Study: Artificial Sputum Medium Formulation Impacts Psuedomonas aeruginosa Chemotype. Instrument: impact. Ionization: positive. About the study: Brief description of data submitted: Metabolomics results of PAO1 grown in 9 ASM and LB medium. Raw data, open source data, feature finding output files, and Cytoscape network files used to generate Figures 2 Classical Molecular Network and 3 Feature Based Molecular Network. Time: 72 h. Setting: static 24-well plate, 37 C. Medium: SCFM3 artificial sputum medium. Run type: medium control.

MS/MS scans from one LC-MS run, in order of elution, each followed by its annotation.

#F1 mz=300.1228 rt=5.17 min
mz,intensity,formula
268.0963,999,C16H14NO3+
240.2318,238,
269.1002,185,
212.1075,89,C14H14NO+
184.1120,59,C13H14N+
241.2336,29,
ID: C17H18NO4+; most likely C17H17NO4 as [M+H]+. No structure assigned.
Ranked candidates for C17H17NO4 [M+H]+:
COC(=O)c1cc2cc3c4c(c2oc1=O)CCCN4CCC3 (in silico) (0.21)
other (0.79)

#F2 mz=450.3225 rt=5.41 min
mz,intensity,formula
414.3016,999,C26H40NO3+
339.2671,703,C24H35O+
135.1165,445,C10H15+
321.2601,424,C24H33+
158.0830,318,
175.1474,257,C13H19+
229.1971,225,
231.1747,214,C16H23O+
322.2618,211,
201.1626,204,C15H21+
415.3041,203,
159.1189,192,
161.1337,192,C12H17+
229.1581,187,C16H21O+
306.2067,163,
215.1800,159,C16H23+
133.1010,143,C10H13+
121.1012,141,C9H13+
ID: Tentative: glycodeoxycholic acid (C26H43NO5, [M+H]+), C(=O)(O)CNC(=O)CCC(C)C1CCC2C3CCC4CC(O)CCC4(C)C3CC(O)C12C, or a close isomer.

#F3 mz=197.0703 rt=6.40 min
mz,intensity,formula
197.0703,999,
169.0762,937,C11H9N2+
126.9696,223,
170.0786,220,
179.0616,173,C12H7N2+
168.0686,105,
98.9823,102,
107.0480,100,
142.9510,67,
134.0969,62,
95.0485,58,
134.9607,58,
116.9642,56,
151.0085,56,
102.0361,54,
96.0550,53,
142.0490,51,
151.9794,51,
ID: Composition C12H9N2O+; not identified further.
Ranked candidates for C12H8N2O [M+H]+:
2-Hydroxyphenanzine, Oc1ccc2nc3ccccc3nc2c1 (0.16)
other (0.84)
